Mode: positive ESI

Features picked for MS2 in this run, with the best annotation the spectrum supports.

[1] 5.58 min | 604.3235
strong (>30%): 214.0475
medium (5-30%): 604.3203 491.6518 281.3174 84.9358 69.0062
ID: C34H47NNaO7+; most likely C34H47NO7 as [M+Na]+. No structure assigned. Likely class: Steroids and steroid derivatives. This ion alone may not settle the call. (p = 0.91).
Peak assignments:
214.0475: C10H9NNaO3+
604.3203: precursor

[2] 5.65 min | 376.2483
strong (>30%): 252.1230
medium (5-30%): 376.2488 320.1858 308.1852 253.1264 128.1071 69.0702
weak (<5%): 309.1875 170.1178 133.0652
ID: Composition C22H34NO4+; not identified further. (p = 0.97).
Peak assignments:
69.0702: C5H9+
128.1071: C7H14NO+
252.1230: C13H18NO4+ (loss of C9H16)
308.1852: C17H26NO4+ (loss of C5H8)
320.1858: C18H26NO4+ (loss of C4H8)
376.2488: precursor

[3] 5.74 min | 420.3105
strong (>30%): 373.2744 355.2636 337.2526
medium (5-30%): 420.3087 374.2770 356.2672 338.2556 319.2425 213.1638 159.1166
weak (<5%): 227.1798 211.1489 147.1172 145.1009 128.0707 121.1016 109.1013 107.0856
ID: Composition C25H42NO4+; not identified further. Likely class: Steroids and steroid derivatives. (p = 1.00).
Peak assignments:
121.1016: C9H13+
145.1009: C11H13+
159.1166: C12H15+
213.1638: C16H21+
319.2425: C24H31+ (loss of CH11NO4)
337.2526: C24H33O+ (loss of CH9NO3)
355.2636: C24H35O2+ (loss of CH7NO2)
373.2744: C24H37O3+ (loss of CH5NO)
420.3087: precursor

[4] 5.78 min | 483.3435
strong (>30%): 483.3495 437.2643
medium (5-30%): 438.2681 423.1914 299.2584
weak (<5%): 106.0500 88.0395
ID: No annotation.

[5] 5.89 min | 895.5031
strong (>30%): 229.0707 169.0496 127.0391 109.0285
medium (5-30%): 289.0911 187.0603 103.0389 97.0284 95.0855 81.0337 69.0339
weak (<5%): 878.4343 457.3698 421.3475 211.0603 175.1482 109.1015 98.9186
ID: Composition C47H75O16+; not identified further. (p = 0.96).
Peak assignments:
69.0339: C4H5O+
81.0337: C5H5O+
95.0855: C7H11+
97.0284: C5H5O2+
103.0389: C4H7O3+
109.0285: C6H5O2+
109.1015: C8H13+
127.0391: C6H7O3+
169.0496: C8H9O4+
187.0603: C8H11O5+
229.0707: C10H13O6+
289.0911: C12H17O8+
421.3475: C30H45O+

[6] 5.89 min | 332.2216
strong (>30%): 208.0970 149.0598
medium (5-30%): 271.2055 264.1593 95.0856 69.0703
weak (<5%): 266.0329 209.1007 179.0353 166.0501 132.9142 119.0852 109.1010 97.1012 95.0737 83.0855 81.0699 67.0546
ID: Best ion formula, uncertain: C20H30NO3+. (p = 0.82).
Peak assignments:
69.0703: C5H9+
95.0856: C7H11+
97.1012: C7H13+
149.0598: C9H9O2+ (loss of C11H21NO)
208.0970: C11H14NO3+ (loss of C9H16)
264.1593: C15H22NO3+ (loss of C5H8)
271.2055: C19H27O+ (loss of CH3NO2)

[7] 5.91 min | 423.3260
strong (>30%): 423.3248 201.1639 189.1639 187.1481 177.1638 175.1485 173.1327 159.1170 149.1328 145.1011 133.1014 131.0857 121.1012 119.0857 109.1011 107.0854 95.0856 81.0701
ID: Composition C29H43O2+; not identified further. (p = 1.00).
Peak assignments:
81.0701: C6H9+
95.0856: C7H11+
107.0854: C8H11+
109.1011: C8H13+
119.0857: C9H11+
121.1012: C9H13+
131.0857: C10H11+
133.1014: C10H13+
145.1011: C11H13+
149.1328: C11H17+
159.1170: C12H15+
173.1327: C13H17+
175.1485: C13H19+
177.1638: C13H21+
187.1481: C14H19+
189.1639: C14H21+
201.1639: C15H21+
423.3248: precursor

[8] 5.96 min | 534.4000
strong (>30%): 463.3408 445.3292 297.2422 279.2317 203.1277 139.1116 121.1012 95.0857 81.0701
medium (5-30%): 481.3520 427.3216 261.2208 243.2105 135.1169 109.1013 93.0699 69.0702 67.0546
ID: C28H56NO8+; most likely C28H52O8 as [M+NH4]+. No structure assigned. (p = 0.99).
Peak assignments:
67.0546: C5H7+
69.0702: C5H9+
81.0701: C6H9+
93.0699: C7H9+
95.0857: C7H11+
109.1013: C8H13+
121.1012: C9H13+
135.1169: C10H15+
139.1116: C9H15O+
203.1277: C10H19O4+
243.2105: C18H27+
261.2208: C18H29O+
279.2317: C18H31O2+
297.2422: C18H33O3+
445.3292: C28H45O4+ (loss of H11NO4)
463.3408: C28H47O5+ (loss of H9NO3)
481.3520: C28H49O6+ (loss of 2 H2O + NH3)

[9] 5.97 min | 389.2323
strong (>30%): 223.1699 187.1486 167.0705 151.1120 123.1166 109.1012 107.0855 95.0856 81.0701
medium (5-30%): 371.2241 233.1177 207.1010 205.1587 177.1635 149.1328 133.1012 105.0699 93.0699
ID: Composition C23H33O5+; not identified further. (p = 0.91).
Peak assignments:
81.0701: C6H9+
93.0699: C7H9+
95.0856: C7H11+
105.0699: C8H9+
107.0855: C8H11+
109.1012: C8H13+
123.1166: C9H15+
133.1012: C10H13+
149.1328: C11H17+
151.1120: C10H15O+
167.0705: C9H11O3+
177.1635: C13H21+
187.1486: C14H19+
205.1587: C14H21O+ (loss of C9H12O4)
207.1010: C12H15O3+ (loss of C11H18O2)
223.1699: C14H23O2+ (loss of C9H10O3)
233.1177: C14H17O3+ (loss of C9H16O2)

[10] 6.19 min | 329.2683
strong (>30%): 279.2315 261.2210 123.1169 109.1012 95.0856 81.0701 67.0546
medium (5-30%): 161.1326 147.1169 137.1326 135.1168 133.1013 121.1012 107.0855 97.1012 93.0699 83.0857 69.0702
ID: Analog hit: FA 18:1;O methyl ester | [M+H-H2O]+ | delta +34.0055 | +H2O2. Ion formula C19H37O4+. Probably two hydroxyls across a double bond; the site is not known. Treat the relationship as a lead only.
Peak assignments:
67.0546: C5H7+
69.0702: C5H9+
81.0701: C6H9+
83.0857: C6H11+
93.0699: C7H9+
95.0856: C7H11+
97.1012: C7H13+
107.0855: C8H11+
109.1012: C8H13+
121.1012: C9H13+
123.1169: C9H15+
133.1013: C10H13+ (loss of C9H24O4)
135.1168: C10H15+ (loss of C9H22O4)
137.1326: C10H17+ (loss of C9H20O4)
147.1169: C11H15+ (loss of C8H22O4)
161.1326: C12H17+ (loss of C7H20O4)
279.2315: C18H31O2+ (loss of CH6O2)

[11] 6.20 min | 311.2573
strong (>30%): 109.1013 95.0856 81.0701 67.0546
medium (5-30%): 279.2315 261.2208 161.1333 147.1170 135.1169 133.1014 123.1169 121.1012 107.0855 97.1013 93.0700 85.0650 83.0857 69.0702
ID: Composition C19H35O3+; not identified further. Likely class: Fatty Acyls. (p = 1.00).
Peak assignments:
67.0546: C5H7+
69.0702: C5H9+
81.0701: C6H9+
83.0857: C6H11+
85.0650: C5H9O+
93.0700: C7H9+
95.0856: C7H11+
97.1013: C7H13+
107.0855: C8H11+
109.1013: C8H13+
121.1012: C9H13+ (loss of C10H22O3)
123.1169: C9H15+ (loss of C10H20O3)
133.1014: C10H13+ (loss of C9H22O3)
135.1169: C10H15+ (loss of C9H20O3)
147.1170: C11H15+ (loss of C8H20O3)
161.1333: C12H17+ (loss of C7H18O3)
261.2208: C18H29O+ (loss of CH6O2)
279.2315: C18H31O2+ (loss of CH4O)

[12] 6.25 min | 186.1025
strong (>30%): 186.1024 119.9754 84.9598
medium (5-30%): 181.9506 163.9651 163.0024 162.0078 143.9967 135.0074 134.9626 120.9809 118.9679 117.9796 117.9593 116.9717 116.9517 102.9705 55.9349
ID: No annotation.

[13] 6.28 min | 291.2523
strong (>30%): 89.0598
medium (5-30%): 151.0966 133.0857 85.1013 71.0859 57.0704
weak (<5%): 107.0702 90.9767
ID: Composition C16H35O4+; not identified further. Likely class: Organooxygen compounds. (p = 1.00).
Peak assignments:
57.0704: C4H9+
71.0859: C5H11+
85.1013: C6H13+
151.0966: C6H15O4+ (loss of C10H20)

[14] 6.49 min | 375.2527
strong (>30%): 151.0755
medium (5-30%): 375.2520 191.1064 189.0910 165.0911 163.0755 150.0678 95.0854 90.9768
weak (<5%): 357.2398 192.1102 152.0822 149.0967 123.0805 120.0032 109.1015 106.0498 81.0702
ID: Composition C23H35O4+; not identified further. (p = 0.95).
Peak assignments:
95.0854: C7H11+
151.0755: C9H11O2+
163.0755: C10H11O2+
165.0911: C10H13O2+
189.0910: C12H13O2+ (loss of C11H22O2)
191.1064: C12H15O2+ (loss of C11H20O2)
375.2520: precursor

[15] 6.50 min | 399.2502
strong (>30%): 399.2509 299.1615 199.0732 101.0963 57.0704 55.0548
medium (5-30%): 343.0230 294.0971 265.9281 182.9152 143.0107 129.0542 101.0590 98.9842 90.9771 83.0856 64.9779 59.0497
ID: Composition C18H40O7P+; not identified further. (p = 1.00).
Peak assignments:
55.0548: C4H7+
57.0704: C4H9+
59.0497: C3H7O+
83.0856: C6H11+
98.9842: H4O4P+
101.0590: C5H9O2+
101.0963: C6H13O+
129.0542: C6H9O3+
143.0107: C2H8O5P+
199.0732: C6H16O5P+
299.1615: C12H28O6P+ (loss of C6H12O)
399.2509: precursor

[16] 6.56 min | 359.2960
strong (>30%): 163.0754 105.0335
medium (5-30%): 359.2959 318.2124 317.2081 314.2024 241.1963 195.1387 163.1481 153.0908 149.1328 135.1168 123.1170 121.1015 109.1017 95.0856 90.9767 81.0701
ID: Composition C24H39O2+; not identified further. (p = 0.97).
Peak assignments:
81.0701: C6H9+
95.0856: C7H11+
105.0335: C7H5O+
109.1017: C8H13+
121.1015: C9H13+
123.1170: C9H15+
135.1168: C10H15+
149.1328: C11H17+
153.0908: C9H13O2+
163.0754: C10H11O2+ (loss of C14H28)
163.1481: C12H19+ (loss of C12H20O2)
195.1387: C12H19O2+ (loss of C12H20)
241.1963: C18H25+ (loss of C6H14O2)
359.2959: precursor

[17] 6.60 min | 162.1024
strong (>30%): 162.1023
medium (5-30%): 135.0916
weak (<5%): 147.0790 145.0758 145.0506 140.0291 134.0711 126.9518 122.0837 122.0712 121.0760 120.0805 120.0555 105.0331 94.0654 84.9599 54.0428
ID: Best ion formula, uncertain: C9H12N3+. (p = 0.86).
Peak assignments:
94.0654: C6H8N+ (loss of C3H4N2)
105.0331: C5H3N3+•
120.0555: C6H6N3+ (loss of C3H6)
120.0805: C8H10N+ (loss of CH2N2)
121.0760: C7H9N2+ (loss of C2H3N)
122.0712: C6H8N3+ (loss of C3H4)
122.0837: C7H10N2+•
134.0711: C7H8N3+ (loss of C2H4)
135.0916: C8H11N2+ (loss of HCN)
145.0758: C9H9N2+ (loss of NH3)
147.0790: C8H9N3+•
162.1023: precursor

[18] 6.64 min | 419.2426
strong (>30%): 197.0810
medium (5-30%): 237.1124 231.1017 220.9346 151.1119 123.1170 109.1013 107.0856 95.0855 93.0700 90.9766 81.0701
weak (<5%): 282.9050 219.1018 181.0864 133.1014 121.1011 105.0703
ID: Composition C24H35O6+; not identified further. Likely class: Prenol lipids. (p = 1.00).
Peak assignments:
81.0701: C6H9+
93.0700: C7H9+
95.0855: C7H11+
107.0856: C8H11+
109.1013: C8H13+
123.1170: C9H15+
151.1119: C10H15O+
181.0864: C10H13O3+
197.0810: C10H13O4+
231.1017: C14H15O3+ (loss of C10H20O3)
237.1124: C13H17O4+ (loss of C11H18O2)

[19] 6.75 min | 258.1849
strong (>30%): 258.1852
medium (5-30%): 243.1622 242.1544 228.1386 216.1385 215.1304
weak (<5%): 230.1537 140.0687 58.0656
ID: Composition C17H24NO+; not identified further. (p = 0.95).
Peak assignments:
58.0656: C3H8N+
215.1304: C14H17NO+•
216.1385: C14H18NO+ (loss of C3H6)
228.1386: C15H18NO+ (loss of C2H6)
230.1537: C15H20NO+ (loss of C2H4)
242.1544: C16H20NO+ (loss of CH4)
243.1622: C16H21NO+•
258.1852: precursor

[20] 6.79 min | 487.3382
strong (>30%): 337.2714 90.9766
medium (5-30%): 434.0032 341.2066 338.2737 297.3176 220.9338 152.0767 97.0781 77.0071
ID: No annotation.
